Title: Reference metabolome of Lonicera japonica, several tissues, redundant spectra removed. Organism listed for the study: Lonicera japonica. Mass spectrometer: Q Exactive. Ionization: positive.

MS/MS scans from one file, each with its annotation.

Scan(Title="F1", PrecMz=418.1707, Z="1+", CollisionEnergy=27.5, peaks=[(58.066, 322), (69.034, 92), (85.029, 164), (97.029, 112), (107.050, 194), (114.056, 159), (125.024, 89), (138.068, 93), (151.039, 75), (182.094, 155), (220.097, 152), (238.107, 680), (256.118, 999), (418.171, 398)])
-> Ion C18H28NO10+, likely [M+H]+ of C18H27NO10; structure open.
Peaks:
  58.066 = C3H8N+
  69.034 = C4H5O+
  85.029 = C4H5O2+
  97.029 = C5H5O2+
  107.050 = C7H7O+
  114.056 = C5H8NO2+
  125.024 = C6H5O3+
  151.039 = C8H7O3+
  182.094 = C10H14O3+•
  220.097 = C12H14NO3+
  238.107 = C12H16NO4+
  256.118 = C12H18NO5+
  418.171 = C18H28NO10+ precursor

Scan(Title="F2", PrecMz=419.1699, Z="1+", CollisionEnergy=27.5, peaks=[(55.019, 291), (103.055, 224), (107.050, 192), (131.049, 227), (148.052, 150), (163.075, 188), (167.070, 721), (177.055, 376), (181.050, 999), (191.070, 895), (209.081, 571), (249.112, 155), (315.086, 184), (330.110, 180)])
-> The ion is C22H27O8+.
Structure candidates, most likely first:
  14% syringaresinol, COc1cc(C2OCC3C(c4cc(OC)c(O)c(OC)c4)OCC23)cc(OC)c1O as [M+H]+
  4% COc1cc(C(O)C(CO)Oc2c(OC)cc(C=CCO)cc2OC)cc(OC)c1O as [M+H-H2O]+
  4% COc1cc(C2OC(c3cc(OC)c(O)c(OC)c3)C(CO)C2CO)cc(OC)c1O as [M+H-H2O]+
  78% none of these
Peaks:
  55.019 = C3H3O+
  103.055 = C8H7+
  107.050 = C7H7O+
  131.049 = C9H7O+
  148.052 = C9H8O2+•
  163.075 = C10H11O2+
  167.070 = C9H11O3+
  177.055 = C10H9O3+
  181.050 = C9H9O4+
  191.070 = C11H11O3+
  209.081 = C11H13O4+
  249.112 = C14H17O4+
  330.110 = C18H18O6+•

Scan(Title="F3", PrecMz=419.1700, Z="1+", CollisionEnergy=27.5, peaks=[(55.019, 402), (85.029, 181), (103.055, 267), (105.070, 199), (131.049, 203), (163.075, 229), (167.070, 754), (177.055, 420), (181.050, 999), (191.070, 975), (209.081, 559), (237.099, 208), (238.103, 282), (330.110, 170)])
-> The ion is C22H27O8+.
Structure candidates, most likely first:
  13% syringaresinol, COc1cc(C2OCC3C(c4cc(OC)c(O)c(OC)c4)OCC23)cc(OC)c1O as [M+H]+
  4% COc1cc(C(O)C(CO)Oc2c(OC)cc(C=CCO)cc2OC)cc(OC)c1O as [M+H-H2O]+
  4% COc1cc(C2OC(c3cc(OC)c(O)c(OC)c3)C(CO)C2CO)cc(OC)c1O as [M+H-H2O]+
  79% none of these
Peaks:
  55.019 = C3H3O+
  85.029 = C4H5O2+
  103.055 = C8H7+
  105.070 = C8H9+
  131.049 = C9H7O+
  163.075 = C10H11O2+
  167.070 = C9H11O3+
  177.055 = C10H9O3+
  181.050 = C9H9O4+
  191.070 = C11H11O3+
  209.081 = C11H13O4+
  330.110 = C18H18O6+•

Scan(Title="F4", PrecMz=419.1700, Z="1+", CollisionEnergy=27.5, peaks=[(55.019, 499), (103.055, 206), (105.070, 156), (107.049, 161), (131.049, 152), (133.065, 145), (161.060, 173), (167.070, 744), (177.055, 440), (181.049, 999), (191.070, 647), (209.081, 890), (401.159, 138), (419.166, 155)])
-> The ion is C22H27O8+.
Structure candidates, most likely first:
  14% syringaresinol, COc1cc(C2OCC3C(c4cc(OC)c(O)c(OC)c4)OCC23)cc(OC)c1O as [M+H]+
  4% COc1cc(C(O)C(CO)Oc2c(OC)cc(C=CCO)cc2OC)cc(OC)c1O as [M+H-H2O]+
  4% COc1cc(C2OC(c3cc(OC)c(O)c(OC)c3)C(CO)C2CO)cc(OC)c1O as [M+H-H2O]+
  78% none of these
Peaks:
  55.019 = C3H3O+
  103.055 = C8H7+
  105.070 = C8H9+
  107.049 = C7H7O+
  131.049 = C9H7O+
  133.065 = C9H9O+
  161.060 = C10H9O2+
  167.070 = C9H11O3+
  177.055 = C10H9O3+
  181.049 = C9H9O4+
  191.070 = C11H11O3+
  209.081 = C11H13O4+
  401.159 = C22H25O7+ loss of H2O
  419.166 = C22H27O8+ precursor

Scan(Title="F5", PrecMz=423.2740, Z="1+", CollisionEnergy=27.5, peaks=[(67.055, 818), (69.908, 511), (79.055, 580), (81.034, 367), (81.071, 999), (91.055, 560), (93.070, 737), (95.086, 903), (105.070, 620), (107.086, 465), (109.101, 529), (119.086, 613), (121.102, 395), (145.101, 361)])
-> The ion is C24H39O6+.
Peaks:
  67.055 = C5H7+
  79.055 = C6H7+
  81.034 = C5H5O+
  81.071 = C6H9+
  91.055 = C7H7+
  93.070 = C7H9+
  95.086 = C7H11+
  105.070 = C8H9+
  107.086 = C8H11+
  109.101 = C8H13+
  119.086 = C9H11+
  121.102 = C9H13+
  145.101 = C11H13+

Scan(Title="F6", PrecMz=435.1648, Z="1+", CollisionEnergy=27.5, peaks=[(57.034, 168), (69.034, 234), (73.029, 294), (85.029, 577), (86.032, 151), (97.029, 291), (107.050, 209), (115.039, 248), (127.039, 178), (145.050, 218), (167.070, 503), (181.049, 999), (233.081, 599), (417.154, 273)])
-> Ion C22H27O9+, likely [M+H]+ of C22H26O9; structure open. Likely class: Furanoid lignans.
Structure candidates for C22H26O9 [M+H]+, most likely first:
  45% Ciwujiatone, COc1cc(C(=O)C2COC(c3cc(OC)c(O)c(OC)c3)C2CO)cc(OC)c1O
  55% none of these
Peaks:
  57.034 = C3H5O+
  69.034 = C4H5O+
  73.029 = C3H5O2+
  85.029 = C4H5O2+
  97.029 = C5H5O2+
  107.050 = C7H7O+
  115.039 = C5H7O3+
  127.039 = C6H7O3+
  145.050 = C6H9O4+
  167.070 = C9H11O3+
  181.049 = C9H9O4+
  233.081 = C13H13O4+

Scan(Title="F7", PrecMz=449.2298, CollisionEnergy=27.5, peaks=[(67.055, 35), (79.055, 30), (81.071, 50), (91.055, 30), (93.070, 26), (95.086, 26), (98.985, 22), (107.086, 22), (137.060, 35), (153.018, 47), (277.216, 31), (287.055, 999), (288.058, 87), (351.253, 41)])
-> Not annotated.

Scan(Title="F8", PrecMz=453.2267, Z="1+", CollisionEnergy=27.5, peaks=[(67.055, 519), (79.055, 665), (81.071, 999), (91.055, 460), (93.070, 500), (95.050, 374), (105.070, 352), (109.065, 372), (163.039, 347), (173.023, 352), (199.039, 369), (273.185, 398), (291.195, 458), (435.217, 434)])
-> The ion is C27H33O6+.
Peaks:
  67.055 = C5H7+
  79.055 = C6H7+
  81.071 = C6H9+
  91.055 = C7H7+
  93.070 = C7H9+
  95.050 = C6H7O+
  105.070 = C8H9+
  109.065 = C7H9O+
  163.039 = C9H7O3+
  199.039 = C12H7O3+
  273.185 = C18H25O2+
  291.195 = C18H27O3+
  435.217 = C27H31O5+ loss of H2O

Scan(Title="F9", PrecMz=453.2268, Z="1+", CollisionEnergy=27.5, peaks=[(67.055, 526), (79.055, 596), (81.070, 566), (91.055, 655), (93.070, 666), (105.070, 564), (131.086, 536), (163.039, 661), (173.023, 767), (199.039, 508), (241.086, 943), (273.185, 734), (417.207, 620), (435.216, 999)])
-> The ion is C27H33O6+.
Peaks:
  67.055 = C5H7+
  79.055 = C6H7+
  81.070 = C6H9+
  91.055 = C7H7+
  93.070 = C7H9+
  105.070 = C8H9+
  131.086 = C10H11+
  163.039 = C9H7O3+
  199.039 = C12H7O3+
  241.086 = C15H13O3+
  273.185 = C18H25O2+
  417.207 = C27H29O4+ loss of 2 H2O
  435.216 = C27H31O5+ loss of H2O

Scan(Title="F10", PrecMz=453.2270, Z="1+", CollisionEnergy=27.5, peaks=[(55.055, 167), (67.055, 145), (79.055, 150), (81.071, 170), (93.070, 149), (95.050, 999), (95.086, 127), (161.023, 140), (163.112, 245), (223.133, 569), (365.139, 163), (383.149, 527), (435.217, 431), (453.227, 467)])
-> The ion is C27H33O6+.
Peaks:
  55.055 = C4H7+
  67.055 = C5H7+
  79.055 = C6H7+
  81.071 = C6H9+
  93.070 = C7H9+
  95.050 = C6H7O+
  95.086 = C7H11+
  161.023 = C9H5O3+
  163.112 = C11H15O+
  223.133 = C13H19O3+
  365.139 = C22H21O5+ loss of C5H12O
  383.149 = C22H23O6+ loss of C5H10
  435.217 = C27H31O5+ loss of H2O
  453.227 = C27H33O6+ precursor

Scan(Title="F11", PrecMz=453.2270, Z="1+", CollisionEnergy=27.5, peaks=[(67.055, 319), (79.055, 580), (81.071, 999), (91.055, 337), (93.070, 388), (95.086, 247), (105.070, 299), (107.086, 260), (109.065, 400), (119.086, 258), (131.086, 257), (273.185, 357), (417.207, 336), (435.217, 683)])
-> The ion is C27H33O6+.
Peaks:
  67.055 = C5H7+
  79.055 = C6H7+
  81.071 = C6H9+
  91.055 = C7H7+
  93.070 = C7H9+
  95.086 = C7H11+
  105.070 = C8H9+
  107.086 = C8H11+
  109.065 = C7H9O+
  119.086 = C9H11+
  131.086 = C10H11+
  273.185 = C18H25O2+
  417.207 = C27H29O4+ loss of 2 H2O
  435.217 = C27H31O5+ loss of H2O

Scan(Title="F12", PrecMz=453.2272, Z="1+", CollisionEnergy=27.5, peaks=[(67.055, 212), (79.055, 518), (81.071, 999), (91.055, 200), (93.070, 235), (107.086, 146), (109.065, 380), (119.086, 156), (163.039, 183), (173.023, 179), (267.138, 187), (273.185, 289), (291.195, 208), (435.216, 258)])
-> The ion is C27H33O6+.
Peaks:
  67.055 = C5H7+
  79.055 = C6H7+
  81.071 = C6H9+
  91.055 = C7H7+
  93.070 = C7H9+
  107.086 = C8H11+
  109.065 = C7H9O+
  119.086 = C9H11+
  163.039 = C9H7O3+
  267.138 = C18H19O2+
  273.185 = C18H25O2+
  291.195 = C18H27O3+

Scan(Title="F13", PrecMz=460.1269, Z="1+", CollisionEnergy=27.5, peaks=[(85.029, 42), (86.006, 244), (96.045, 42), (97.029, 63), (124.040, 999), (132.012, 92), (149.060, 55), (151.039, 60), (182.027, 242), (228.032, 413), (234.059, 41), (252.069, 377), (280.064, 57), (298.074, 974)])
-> Ion C19H26NO10S+, likely [M+H]+ of C19H25NO10S; structure open. Likely class: Carboxylic acids and derivatives.
Structure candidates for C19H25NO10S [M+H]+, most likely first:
  22% C=CC1C(OC2OC(CO)C(O)C(O)C2O)OC=C2C(=O)N3C(CC21)SCC3C(=O)O (in silico)
  78% none of these
Peaks:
  85.029 = C4H5O2+
  86.006 = C3H4NS+
  96.045 = C5H6NO+
  97.029 = C5H5O2+
  124.040 = C6H6NO2+
  132.012 = C4H6NO2S+
  149.060 = C9H9O2+
  151.039 = C8H7O3+
  182.027 = C8H8NO2S+
  228.032 = C9H10NO4S+
  234.059 = C12H12NO2S+
  252.069 = C12H14NO3S+
  280.064 = C13H14NO4S+
  298.074 = C13H16NO5S+

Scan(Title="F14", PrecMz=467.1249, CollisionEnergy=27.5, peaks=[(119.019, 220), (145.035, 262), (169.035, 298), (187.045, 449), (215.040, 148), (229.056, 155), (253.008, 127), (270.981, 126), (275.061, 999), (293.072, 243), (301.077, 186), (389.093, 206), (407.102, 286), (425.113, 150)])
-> No confident match or formula.

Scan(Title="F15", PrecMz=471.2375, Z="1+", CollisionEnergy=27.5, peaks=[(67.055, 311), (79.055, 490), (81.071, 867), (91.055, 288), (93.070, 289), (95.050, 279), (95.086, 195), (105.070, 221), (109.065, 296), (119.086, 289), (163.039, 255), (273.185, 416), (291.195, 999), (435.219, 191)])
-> Best ion formula, uncertain: C27H35O7+.
Peaks:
  67.055 = C5H7+
  79.055 = C6H7+
  81.071 = C6H9+
  91.055 = C7H7+
  93.070 = C7H9+
  95.050 = C6H7O+
  95.086 = C7H11+
  105.070 = C8H9+
  109.065 = C7H9O+
  119.086 = C9H11+
  163.039 = C9H7O3+
  273.185 = C18H25O2+
  291.195 = C18H27O3+
  435.219 = C27H31O5+ loss of 2 H2O

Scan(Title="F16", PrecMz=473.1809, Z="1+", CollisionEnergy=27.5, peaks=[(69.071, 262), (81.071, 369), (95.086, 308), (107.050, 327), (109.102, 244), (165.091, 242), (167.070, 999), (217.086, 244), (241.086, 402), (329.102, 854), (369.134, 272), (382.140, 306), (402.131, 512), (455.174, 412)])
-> The ion is C25H29O9+.
Peaks:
  69.071 = C5H9+
  81.071 = C6H9+
  95.086 = C7H11+
  107.050 = C7H7O+
  109.102 = C8H13+
  165.091 = C10H13O2+
  167.070 = C9H11O3+
  217.086 = C13H13O3+
  241.086 = C15H13O3+
  329.102 = C18H17O6+
  369.134 = C21H21O6+
  402.131 = C21H22O8+•

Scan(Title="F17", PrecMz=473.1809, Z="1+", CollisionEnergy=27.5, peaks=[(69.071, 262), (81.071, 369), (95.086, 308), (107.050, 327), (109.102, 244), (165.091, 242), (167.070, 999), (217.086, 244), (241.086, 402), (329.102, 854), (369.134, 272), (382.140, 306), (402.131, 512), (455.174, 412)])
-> The ion is C25H29O9+.
Peaks:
  69.071 = C5H9+
  81.071 = C6H9+
  95.086 = C7H11+
  107.050 = C7H7O+
  109.102 = C8H13+
  165.091 = C10H13O2+
  167.070 = C9H11O3+
  217.086 = C13H13O3+
  241.086 = C15H13O3+
  329.102 = C18H17O6+
  369.134 = C21H21O6+
  402.131 = C21H22O8+•

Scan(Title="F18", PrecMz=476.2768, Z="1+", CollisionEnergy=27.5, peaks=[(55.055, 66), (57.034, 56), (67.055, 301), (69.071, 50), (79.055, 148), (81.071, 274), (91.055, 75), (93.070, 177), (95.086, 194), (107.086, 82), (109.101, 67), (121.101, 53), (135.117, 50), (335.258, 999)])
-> LPE 18:3, C23H42NO7P, [M+H]+; lysophosphatidylethanolamine by its class-specific fragments.
Peaks:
  55.055 = C4H7+
  57.034 = C3H5O+
  67.055 = C5H7+
  69.071 = C5H9+
  79.055 = C6H7+
  81.071 = C6H9+
  91.055 = C7H7+
  93.070 = C7H9+
  95.086 = C7H11+
  107.086 = C8H11+
  109.101 = C8H13+
  121.101 = C9H13+
  135.117 = C10H15+
  335.258 = C21H35O3+

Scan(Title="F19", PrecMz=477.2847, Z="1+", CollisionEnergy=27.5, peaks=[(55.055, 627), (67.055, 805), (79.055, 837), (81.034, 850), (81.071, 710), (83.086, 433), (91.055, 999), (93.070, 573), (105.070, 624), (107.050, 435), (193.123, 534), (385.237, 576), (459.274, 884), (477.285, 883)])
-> The ion is C27H41O7+.
Peaks:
  55.055 = C4H7+
  67.055 = C5H7+
  79.055 = C6H7+
  81.034 = C5H5O+
  81.071 = C6H9+
  83.086 = C6H11+
  91.055 = C7H7+
  93.070 = C7H9+
  105.070 = C8H9+
  107.050 = C7H7O+
  193.123 = C12H17O2+
  385.237 = C24H33O4+ loss of C3H8O3
  459.274 = C27H39O6+ loss of H2O
  477.285 = C27H41O7+ precursor

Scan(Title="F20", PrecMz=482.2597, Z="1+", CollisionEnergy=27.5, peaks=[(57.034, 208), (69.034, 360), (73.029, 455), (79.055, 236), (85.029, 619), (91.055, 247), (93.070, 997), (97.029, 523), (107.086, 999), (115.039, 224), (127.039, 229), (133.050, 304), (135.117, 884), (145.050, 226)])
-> Ion C21H40NO11+, likely [M+NH4]+ of C21H36O11; structure open. Likely class: Prenol lipids.
Peaks:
  57.034 = C3H5O+
  69.034 = C4H5O+
  73.029 = C3H5O2+
  79.055 = C6H7+
  85.029 = C4H5O2+
  91.055 = C7H7+
  93.070 = C7H9+
  97.029 = C5H5O2+
  107.086 = C8H11+
  115.039 = C5H7O3+
  127.039 = C6H7O3+
  133.050 = C5H9O4+
  135.117 = C10H15+
  145.050 = C6H9O4+

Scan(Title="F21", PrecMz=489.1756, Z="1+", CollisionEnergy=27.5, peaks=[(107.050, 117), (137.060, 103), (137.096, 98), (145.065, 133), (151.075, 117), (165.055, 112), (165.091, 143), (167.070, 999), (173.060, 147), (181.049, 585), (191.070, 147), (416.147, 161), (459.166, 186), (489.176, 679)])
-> The ion is C25H29O10+.
Peaks:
  107.050 = C7H7O+
  137.060 = C8H9O2+
  137.096 = C9H13O+
  145.065 = C10H9O+
  151.075 = C9H11O2+
  165.055 = C9H9O3+
  165.091 = C10H13O2+
  167.070 = C9H11O3+
  173.060 = C11H9O2+
  181.049 = C9H9O4+
  191.070 = C11H11O3+
  416.147 = C22H24O8+•
  459.166 = C24H27O9+ loss of CH2O
  489.176 = C25H29O10+ precursor

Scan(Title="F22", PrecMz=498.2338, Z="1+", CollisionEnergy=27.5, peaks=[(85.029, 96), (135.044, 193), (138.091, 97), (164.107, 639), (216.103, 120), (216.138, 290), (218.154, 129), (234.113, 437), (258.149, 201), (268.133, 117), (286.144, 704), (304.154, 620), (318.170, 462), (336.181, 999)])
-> Ion C24H36NO10+, likely [M+H]+ of C24H35NO10; structure open. Likely class: Prenol lipids.
Peaks:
  85.029 = C4H5O2+
  135.044 = C8H7O2+
  138.091 = C8H12NO+
  164.107 = C10H14NO+
  216.103 = C13H14NO2+
  216.138 = C14H18NO+
  218.154 = C14H20NO+
  234.113 = C13H16NO3+
  258.149 = C16H20NO2+
  268.133 = C17H18NO2+
  286.144 = C17H20NO3+
  304.154 = C17H22NO4+
  318.170 = C18H24NO4+
  336.181 = C18H26NO5+

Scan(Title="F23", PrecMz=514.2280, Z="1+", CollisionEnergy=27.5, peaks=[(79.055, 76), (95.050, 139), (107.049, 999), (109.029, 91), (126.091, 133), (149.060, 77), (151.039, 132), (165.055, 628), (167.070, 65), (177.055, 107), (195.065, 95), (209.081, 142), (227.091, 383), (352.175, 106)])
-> The ion is C24H36NO11+.
Peaks:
  79.055 = C6H7+
  95.050 = C6H7O+
  107.049 = C7H7O+
  109.029 = C6H5O2+
  126.091 = C7H12NO+
  149.060 = C9H9O2+
  151.039 = C8H7O3+
  165.055 = C9H9O3+
  167.070 = C9H11O3+
  177.055 = C10H9O3+
  195.065 = C10H11O4+
  209.081 = C11H13O4+
  227.091 = C11H15O5+
  352.175 = C18H26NO6+

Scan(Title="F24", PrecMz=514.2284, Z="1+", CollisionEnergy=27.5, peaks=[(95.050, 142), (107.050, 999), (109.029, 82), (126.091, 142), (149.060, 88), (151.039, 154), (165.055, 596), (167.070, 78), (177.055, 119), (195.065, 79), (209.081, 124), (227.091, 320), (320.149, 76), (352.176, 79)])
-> Ion C24H36NO11+, likely [M+H]+ of C24H35NO11; structure open.
Peaks:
  95.050 = C6H7O+
  107.050 = C7H7O+
  109.029 = C6H5O2+
  126.091 = C7H12NO+
  149.060 = C9H9O2+
  151.039 = C8H7O3+
  165.055 = C9H9O3+
  167.070 = C9H11O3+
  177.055 = C10H9O3+
  195.065 = C10H11O4+
  209.081 = C11H13O4+
  227.091 = C11H15O5+
  320.149 = C17H22NO5+
  352.176 = C18H26NO6+

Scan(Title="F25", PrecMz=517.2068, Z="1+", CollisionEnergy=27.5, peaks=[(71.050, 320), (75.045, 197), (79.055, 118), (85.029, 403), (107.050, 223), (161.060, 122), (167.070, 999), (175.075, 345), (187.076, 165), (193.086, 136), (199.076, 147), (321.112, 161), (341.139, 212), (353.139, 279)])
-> The ion is C27H33O10+.
Peaks:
  71.050 = C4H7O+
  75.045 = C3H7O2+
  79.055 = C6H7+
  85.029 = C4H5O2+
  107.050 = C7H7O+
  161.060 = C10H9O2+
  167.070 = C9H11O3+
  175.075 = C11H11O2+
  187.076 = C12H11O2+
  193.086 = C11H13O3+
  199.076 = C13H11O2+
  321.112 = C20H17O4+
  341.139 = C20H21O5+
  353.139 = C21H21O5+

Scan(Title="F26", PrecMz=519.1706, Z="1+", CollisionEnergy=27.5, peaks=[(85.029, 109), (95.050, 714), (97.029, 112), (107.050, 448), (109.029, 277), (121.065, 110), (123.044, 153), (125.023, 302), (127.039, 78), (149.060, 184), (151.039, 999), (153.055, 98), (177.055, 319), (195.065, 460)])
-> The ion is C22H31O14+.
Peaks:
  85.029 = C4H5O2+
  95.050 = C6H7O+
  97.029 = C5H5O2+
  107.050 = C7H7O+
  109.029 = C6H5O2+
  121.065 = C8H9O+
  123.044 = C7H7O2+
  125.023 = C6H5O3+
  127.039 = C6H7O3+
  149.060 = C9H9O2+
  151.039 = C8H7O3+
  153.055 = C8H9O3+
  177.055 = C10H9O3+
  195.065 = C10H11O4+

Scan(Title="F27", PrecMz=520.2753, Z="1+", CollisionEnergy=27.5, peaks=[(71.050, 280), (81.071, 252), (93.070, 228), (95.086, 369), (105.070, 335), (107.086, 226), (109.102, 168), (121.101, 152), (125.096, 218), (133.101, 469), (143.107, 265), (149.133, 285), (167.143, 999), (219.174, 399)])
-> Ion C24H42NO11+, likely [M+NH4]+ of C24H38O11; structure open.
Peaks:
  71.050 = C4H7O+
  81.071 = C6H9+
  93.070 = C7H9+
  95.086 = C7H11+
  105.070 = C8H9+
  107.086 = C8H11+
  109.102 = C8H13+
  121.101 = C9H13+
  125.096 = C8H13O+
  133.101 = C10H13+
  143.107 = C8H15O2+
  149.133 = C11H17+
  167.143 = C11H19O+
  219.174 = C15H23O+

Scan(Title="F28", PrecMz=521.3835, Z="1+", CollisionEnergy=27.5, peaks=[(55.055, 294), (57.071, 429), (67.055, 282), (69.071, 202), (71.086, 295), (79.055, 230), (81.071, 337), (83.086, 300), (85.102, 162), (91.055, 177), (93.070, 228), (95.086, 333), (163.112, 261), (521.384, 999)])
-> The ion is C31H53O6+.
Peaks:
  55.055 = C4H7+
  57.071 = C4H9+
  67.055 = C5H7+
  69.071 = C5H9+
  71.086 = C5H11+
  79.055 = C6H7+
  81.071 = C6H9+
  83.086 = C6H11+
  85.102 = C6H13+
  91.055 = C7H7+
  93.070 = C7H9+
  95.086 = C7H11+
  163.112 = C11H15O+
  521.384 = C31H53O6+ precursor

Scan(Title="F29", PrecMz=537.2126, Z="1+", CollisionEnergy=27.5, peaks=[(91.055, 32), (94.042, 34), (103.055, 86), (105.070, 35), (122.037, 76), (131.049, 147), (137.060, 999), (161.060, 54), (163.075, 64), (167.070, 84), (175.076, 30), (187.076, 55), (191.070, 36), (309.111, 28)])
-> Best ion formula, uncertain: C30H33O9+.
Peaks:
  103.055 = C8H7+
  131.049 = C9H7O+
  137.060 = C8H9O2+
  161.060 = C10H9O2+
  163.075 = C10H11O2+
  167.070 = C9H11O3+
  187.076 = C12H11O2+

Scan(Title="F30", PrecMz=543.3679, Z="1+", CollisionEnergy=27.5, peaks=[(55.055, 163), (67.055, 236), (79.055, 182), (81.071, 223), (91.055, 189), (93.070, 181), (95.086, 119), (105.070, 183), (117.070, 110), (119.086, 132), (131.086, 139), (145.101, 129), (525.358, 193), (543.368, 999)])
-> The ion is C33H51O6+.
Peaks:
  55.055 = C4H7+
  67.055 = C5H7+
  79.055 = C6H7+
  81.071 = C6H9+
  91.055 = C7H7+
  93.070 = C7H9+
  95.086 = C7H11+
  105.070 = C8H9+
  117.070 = C9H9+
  119.086 = C9H11+
  131.086 = C10H11+
  145.101 = C11H13+
  525.358 = C33H49O5+ loss of H2O
  543.368 = C33H51O6+ precursor

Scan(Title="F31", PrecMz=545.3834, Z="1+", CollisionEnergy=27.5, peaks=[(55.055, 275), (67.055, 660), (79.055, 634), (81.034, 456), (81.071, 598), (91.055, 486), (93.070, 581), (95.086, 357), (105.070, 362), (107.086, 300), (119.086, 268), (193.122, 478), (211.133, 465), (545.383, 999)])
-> The ion is C33H53O6+.
Peaks:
  55.055 = C4H7+
  67.055 = C5H7+
  79.055 = C6H7+
  81.034 = C5H5O+
  81.071 = C6H9+
  91.055 = C7H7+
  93.070 = C7H9+
  95.086 = C7H11+
  105.070 = C8H9+
  107.086 = C8H11+
  119.086 = C9H11+
  193.122 = C12H17O2+
  211.133 = C12H19O3+
  545.383 = C33H53O6+ precursor

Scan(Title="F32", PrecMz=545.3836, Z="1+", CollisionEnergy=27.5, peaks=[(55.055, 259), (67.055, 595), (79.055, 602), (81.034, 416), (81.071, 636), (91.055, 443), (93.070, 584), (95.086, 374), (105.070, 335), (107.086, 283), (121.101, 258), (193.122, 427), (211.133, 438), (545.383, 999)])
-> The ion is C33H53O6+.
Peaks:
  55.055 = C4H7+
  67.055 = C5H7+
  79.055 = C6H7+
  81.034 = C5H5O+
  81.071 = C6H9+
  91.055 = C7H7+
  93.070 = C7H9+
  95.086 = C7H11+
  105.070 = C8H9+
  107.086 = C8H11+
  121.101 = C9H13+
  193.122 = C12H17O2+
  211.133 = C12H19O3+
  545.383 = C33H53O6+ precursor

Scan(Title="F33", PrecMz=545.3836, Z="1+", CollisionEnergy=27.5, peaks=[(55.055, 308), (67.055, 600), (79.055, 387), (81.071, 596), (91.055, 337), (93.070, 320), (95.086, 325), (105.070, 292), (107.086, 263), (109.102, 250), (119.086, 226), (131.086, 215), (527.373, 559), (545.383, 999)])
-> The ion is C33H53O6+.
Peaks:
  55.055 = C4H7+
  67.055 = C5H7+
  79.055 = C6H7+
  81.071 = C6H9+
  91.055 = C7H7+
  93.070 = C7H9+
  95.086 = C7H11+
  105.070 = C8H9+
  107.086 = C8H11+
  109.102 = C8H13+
  119.086 = C9H11+
  131.086 = C10H11+
  527.373 = C33H51O5+ loss of H2O
  545.383 = C33H53O6+ precursor
